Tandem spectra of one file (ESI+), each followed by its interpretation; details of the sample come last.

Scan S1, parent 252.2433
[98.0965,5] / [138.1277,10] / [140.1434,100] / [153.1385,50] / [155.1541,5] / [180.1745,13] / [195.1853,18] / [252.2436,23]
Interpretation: Likely formula C15H29N3 ([M+H]+, ion C15H30N3+). Estimated probability 0.98. Eluted at 42.5 min.
Assigned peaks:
98.0965: C6H12N+
138.1277: C9H16N+
140.1434: C9H18N+
153.1385: C9H17N2+ loss of C6H13N
155.1541: C9H19N2+ loss of C6H11N
180.1745: C12H22N+ loss of C3H8N2
195.1853: C12H23N2+ loss of C3H7N
252.2436: C15H30N3+ (precursor)

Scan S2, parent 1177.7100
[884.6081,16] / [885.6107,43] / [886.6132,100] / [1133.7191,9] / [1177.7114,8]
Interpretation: Not annotated. Eluted at 42.5 min.

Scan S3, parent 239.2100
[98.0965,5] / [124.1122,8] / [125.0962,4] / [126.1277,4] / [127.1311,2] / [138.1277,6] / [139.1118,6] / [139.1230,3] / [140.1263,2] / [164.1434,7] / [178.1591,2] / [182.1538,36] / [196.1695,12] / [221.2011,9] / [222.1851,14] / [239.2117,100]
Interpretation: The ion is C14H27N2O+. Estimated probability 0.95. Eluted at 42.7 min.
Assigned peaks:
98.0965: C6H12N+
124.1122: C8H14N+
125.0962: C8H13O+
126.1277: C8H16N+
138.1277: C9H16N+
139.1118: C9H15O+
139.1230: C8H15N2+
164.1434: C11H18N+ loss of C3H9NO
178.1591: C12H20N+ loss of C2H7NO
182.1538: C11H20NO+ loss of C3H7N
196.1695: C12H22NO+ loss of C2H5N
221.2011: C14H25N2+ loss of H2O
222.1851: C14H24NO+ loss of NH3
239.2117: C14H27N2O+ (precursor)

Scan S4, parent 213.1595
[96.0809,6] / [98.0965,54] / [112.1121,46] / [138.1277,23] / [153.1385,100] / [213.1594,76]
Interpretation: Likely formula C11H20N2O2 ([M+H]+, ion C11H21N2O2+). Estimated probability 0.90. Eluted at 42.7 min.
Assigned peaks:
96.0809: C6H10N+
98.0965: C6H12N+
112.1121: C7H14N+
138.1277: C9H16N+ loss of C2H5NO2
153.1385: C9H17N2+ loss of C2H4O2
213.1594: C11H21N2O2+ (precursor)

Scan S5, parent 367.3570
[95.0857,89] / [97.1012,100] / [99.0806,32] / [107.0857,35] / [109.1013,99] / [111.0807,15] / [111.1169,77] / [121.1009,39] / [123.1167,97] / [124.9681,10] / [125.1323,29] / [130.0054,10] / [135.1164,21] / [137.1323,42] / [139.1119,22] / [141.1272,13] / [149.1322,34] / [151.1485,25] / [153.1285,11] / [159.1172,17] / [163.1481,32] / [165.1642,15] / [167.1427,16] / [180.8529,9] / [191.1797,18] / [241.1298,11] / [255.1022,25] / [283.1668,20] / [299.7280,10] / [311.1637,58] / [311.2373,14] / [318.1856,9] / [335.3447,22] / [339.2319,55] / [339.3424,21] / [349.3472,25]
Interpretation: Likely formula C24H46O2 ([M+H]+, ion C24H47O2+). Estimated probability 0.74. Eluted at 42.7 min.
Assigned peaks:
95.0857: C7H11+
97.1012: C7H13+
99.0806: C6H11O+
107.0857: C8H11+
109.1013: C8H13+
111.0807: C7H11O+
111.1169: C8H15+
121.1009: C9H13+
123.1167: C9H15+
125.1323: C9H17+
135.1164: C10H15+
137.1323: C10H17+
139.1119: C9H15O+
141.1272: C9H17O+
149.1322: C11H17+
151.1485: C11H19+
153.1285: C10H17O+
163.1481: C12H19+
165.1642: C12H21+
167.1427: C11H19O+
191.1797: C14H23+
349.3472: C24H45O+ loss of H2O

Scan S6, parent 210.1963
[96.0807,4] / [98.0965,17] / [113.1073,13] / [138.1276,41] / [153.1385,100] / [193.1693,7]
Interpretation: Likely formula C12H23N3 ([M+H]+, ion C12H24N3+). Estimated probability 0.85. Eluted at 42.9 min.
Assigned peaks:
96.0807: C6H10N+
98.0965: C6H12N+
113.1073: C6H13N2+ loss of C6H11N
138.1276: C9H16N+ loss of C3H8N2
153.1385: C9H17N2+ loss of C3H7N
193.1693: C12H21N2+ loss of NH3

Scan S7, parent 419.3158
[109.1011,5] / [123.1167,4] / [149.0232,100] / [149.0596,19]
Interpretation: Likely formula C26H42O4 ([M+H]+, ion C26H43O4+). Likely class: Benzene and substituted derivatives. Estimated probability 0.94. Eluted at 43.4 min.
Assigned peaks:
109.1011: C8H13+
123.1167: C9H15+
149.0232: C8H5O3+
149.0596: C9H9O2+
Chance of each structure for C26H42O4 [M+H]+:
Diisononyl phthalate, CC(C)CCCCCCOC(=O)c1ccccc1C(=O)OCCCCCCC(C)C (30%)
Octyl decyl phthalate, CCCCCCCCCCOC(=O)c1ccccc1C(=O)OCCCCCCCC (3%)
Dinonyl phthalate, CCCCCCCCCOC(=O)c1ccccc1C(=O)OCCCCCCCCC (3%)
something else (64%)

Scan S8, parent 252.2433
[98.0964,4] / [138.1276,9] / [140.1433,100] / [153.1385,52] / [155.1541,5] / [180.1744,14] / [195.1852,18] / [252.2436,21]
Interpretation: Likely formula C15H29N3 ([M+H]+, ion C15H30N3+). Estimated probability 0.98. Eluted at 43.5 min.
Assigned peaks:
98.0964: C6H12N+
138.1276: C9H16N+
140.1433: C9H18N+
153.1385: C9H17N2+ loss of C6H13N
155.1541: C9H19N2+ loss of C6H11N
180.1744: C12H22N+ loss of C3H8N2
195.1852: C12H23N2+ loss of C3H7N
252.2436: C15H30N3+ (precursor)

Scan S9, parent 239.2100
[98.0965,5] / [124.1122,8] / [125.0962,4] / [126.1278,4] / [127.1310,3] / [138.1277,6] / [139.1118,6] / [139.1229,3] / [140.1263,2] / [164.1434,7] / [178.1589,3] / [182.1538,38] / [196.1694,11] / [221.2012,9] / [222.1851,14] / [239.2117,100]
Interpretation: The ion is C14H27N2O+. Estimated probability 0.95. Eluted at 43.8 min.
Assigned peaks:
98.0965: C6H12N+
124.1122: C8H14N+
125.0962: C8H13O+
126.1278: C8H16N+
138.1277: C9H16N+
139.1118: C9H15O+
139.1229: C8H15N2+
164.1434: C11H18N+ loss of C3H9NO
178.1589: C12H20N+ loss of C2H7NO
182.1538: C11H20NO+ loss of C3H7N
196.1694: C12H22NO+ loss of C2H5N
221.2012: C14H25N2+ loss of H2O
222.1851: C14H24NO+ loss of NH3
239.2117: C14H27N2O+ (precursor)

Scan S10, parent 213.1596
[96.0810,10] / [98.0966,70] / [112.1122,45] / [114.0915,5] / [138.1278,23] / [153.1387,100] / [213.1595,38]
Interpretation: Likely formula C11H20N2O2 ([M+H]+, ion C11H21N2O2+). Estimated probability 0.90. Eluted at 43.8 min.
Assigned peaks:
96.0810: C6H10N+
98.0966: C6H12N+
112.1122: C7H14N+
114.0915: C6H12NO+ loss of C5H9NO
138.1278: C9H16N+ loss of C2H5NO2
153.1387: C9H17N2+ loss of C2H4O2
213.1595: C11H21N2O2+ (precursor)

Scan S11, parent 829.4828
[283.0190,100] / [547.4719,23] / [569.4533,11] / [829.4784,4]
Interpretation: Lipid PI 32:2 (C41H75O13P, [M+Na]+); chains and positions are not fixed. Estimated probability 0.97. Eluted at 43.9 min.
Assigned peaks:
283.0190: C6H13NaO9P+
829.4784: C41H75NaO13P+ (precursor)

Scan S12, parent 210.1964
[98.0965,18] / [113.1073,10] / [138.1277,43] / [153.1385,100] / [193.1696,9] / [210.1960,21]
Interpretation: Likely formula C12H23N3 ([M+H]+, ion C12H24N3+). Estimated probability 0.85. Eluted at 43.9 min.
Assigned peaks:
98.0965: C6H12N+
113.1073: C6H13N2+ loss of C6H11N
138.1277: C9H16N+ loss of C3H8N2
153.1385: C9H17N2+ loss of C3H7N
193.1696: C12H21N2+ loss of NH3
210.1960: C12H24N3+ (precursor)

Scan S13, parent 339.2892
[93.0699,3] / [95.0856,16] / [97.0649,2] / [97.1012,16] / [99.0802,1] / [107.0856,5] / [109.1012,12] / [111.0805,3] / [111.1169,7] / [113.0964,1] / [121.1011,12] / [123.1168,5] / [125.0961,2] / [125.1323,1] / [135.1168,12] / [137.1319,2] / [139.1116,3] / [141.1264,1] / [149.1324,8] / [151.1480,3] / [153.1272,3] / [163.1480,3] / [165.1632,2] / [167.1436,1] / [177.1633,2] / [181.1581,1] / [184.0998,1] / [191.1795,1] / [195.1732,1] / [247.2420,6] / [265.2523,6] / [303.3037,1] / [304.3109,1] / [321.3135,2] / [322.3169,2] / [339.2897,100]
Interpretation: The ion is C21H39O3+. Estimated probability 1.00. Eluted at 44.4 min.
Assigned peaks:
93.0699: C7H9+
95.0856: C7H11+
97.0649: C6H9O+
97.1012: C7H13+
99.0802: C6H11O+
107.0856: C8H11+
109.1012: C8H13+
111.0805: C7H11O+
111.1169: C8H15+
113.0964: C7H13O+
121.1011: C9H13+
123.1168: C9H15+
125.0961: C8H13O+
125.1323: C9H17+
135.1168: C10H15+
137.1319: C10H17+
139.1116: C9H15O+
141.1264: C9H17O+
149.1324: C11H17+
151.1480: C11H19+
153.1272: C10H17O+
163.1480: C12H19+
165.1632: C12H21+
167.1436: C11H19O+
177.1633: C13H21+
181.1581: C12H21O+
191.1795: C14H23+
195.1732: C13H23O+
247.2420: C18H31+ loss of C3H8O3
265.2523: C18H33O+ loss of C3H6O2
339.2897: C21H39O3+ (precursor)

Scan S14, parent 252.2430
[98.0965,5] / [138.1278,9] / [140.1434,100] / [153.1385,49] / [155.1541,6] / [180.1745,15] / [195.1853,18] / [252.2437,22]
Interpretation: Likely formula C15H29N3 ([M+H]+, ion C15H30N3+). Estimated probability 0.98. Eluted at 44.5 min.
Assigned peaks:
98.0965: C6H12N+
138.1278: C9H16N+
140.1434: C9H18N+
153.1385: C9H17N2+ loss of C6H13N
155.1541: C9H19N2+ loss of C6H11N
180.1745: C12H22N+ loss of C3H8N2
195.1853: C12H23N2+ loss of C3H7N
252.2437: C15H30N3+ (precursor)

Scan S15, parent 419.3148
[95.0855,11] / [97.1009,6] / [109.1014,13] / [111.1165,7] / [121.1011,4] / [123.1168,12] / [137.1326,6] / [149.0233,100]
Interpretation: Likely formula C26H42O4 ([M+H]+, ion C26H43O4+). Likely class: Benzene and substituted derivatives. Estimated probability 0.93. Eluted at 44.6 min.
Assigned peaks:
95.0855: C7H11+
97.1009: C7H13+
109.1014: C8H13+
111.1165: C8H15+
121.1011: C9H13+
123.1168: C9H15+
137.1326: C10H17+
149.0233: C8H5O3+
Chance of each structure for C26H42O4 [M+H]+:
Diisononyl phthalate, CC(C)CCCCCCOC(=O)c1ccccc1C(=O)OCCCCCCC(C)C (24%)
2-(16-methylheptadecoxycarbonyl)benzoic acid, CC(C)CCCCCCCCCCCCCCCOC(=O)c1ccccc1C(=O)O (7%)
2-octadecoxycarbonylbenzoic acid, CCCCCCCCCCCCCCCCCCOC(=O)c1ccccc1C(=O)O (6%)
Octyl decyl phthalate, CCCCCCCCCCOC(=O)c1ccccc1C(=O)OCCCCCCCC (4%)
bis(2,3-dimethylheptan-2-yl) benzene-1,2-dicarboxylate, CCCCC(C)C(C)(C)OC(=O)c1ccccc1C(=O)OC(C)(C)C(C)CCCC (3%)
something else (56%)

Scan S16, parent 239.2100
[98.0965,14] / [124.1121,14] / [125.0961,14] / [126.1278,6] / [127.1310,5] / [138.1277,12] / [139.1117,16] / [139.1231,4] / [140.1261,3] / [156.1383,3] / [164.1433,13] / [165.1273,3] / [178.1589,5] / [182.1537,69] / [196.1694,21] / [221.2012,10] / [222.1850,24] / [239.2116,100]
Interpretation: The ion is C14H27N2O+. Estimated probability 0.95. Eluted at 44.8 min.
Assigned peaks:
98.0965: C6H12N+
124.1121: C8H14N+
125.0961: C8H13O+
126.1278: C8H16N+
138.1277: C9H16N+
139.1117: C9H15O+
139.1231: C8H15N2+
156.1383: C9H18NO+ loss of C5H9N
164.1433: C11H18N+ loss of C3H9NO
165.1273: C11H17O+ loss of C3H10N2
178.1589: C12H20N+ loss of C2H7NO
182.1537: C11H20NO+ loss of C3H7N
196.1694: C12H22NO+ loss of C2H5N
221.2012: C14H25N2+ loss of H2O
222.1850: C14H24NO+ loss of NH3
239.2116: C14H27N2O+ (precursor)

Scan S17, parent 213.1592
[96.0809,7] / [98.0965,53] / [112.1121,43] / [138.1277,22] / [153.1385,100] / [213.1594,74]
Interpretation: Likely formula C11H20N2O2 ([M+H]+, ion C11H21N2O2+). Estimated probability 0.90. Eluted at 44.8 min.
Assigned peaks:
96.0809: C6H10N+
98.0965: C6H12N+
112.1121: C7H14N+
138.1277: C9H16N+ loss of C2H5NO2
153.1385: C9H17N2+ loss of C2H4O2
213.1594: C11H21N2O2+ (precursor)

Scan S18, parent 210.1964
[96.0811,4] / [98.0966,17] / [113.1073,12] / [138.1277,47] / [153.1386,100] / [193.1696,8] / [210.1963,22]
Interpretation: Likely formula C12H23N3 ([M+H]+, ion C12H24N3+). Estimated probability 0.85. Eluted at 45.0 min.
Assigned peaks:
96.0811: C6H10N+
98.0966: C6H12N+
113.1073: C6H13N2+ loss of C6H11N
138.1277: C9H16N+ loss of C3H8N2
153.1386: C9H17N2+ loss of C3H7N
193.1696: C12H21N2+ loss of NH3
210.1963: C12H24N3+ (precursor)

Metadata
Species: Homo sapiens
Acquired on: LTQ Orbitrap Velos
Sample metadata: method: lipidomics LC-MS/MS positive mode, HSS T3 column, LTQ Orbitrap Velos; treatment: icMERS-CoV infection; material: primary human airway epithelial cells; time: 0 h
Study: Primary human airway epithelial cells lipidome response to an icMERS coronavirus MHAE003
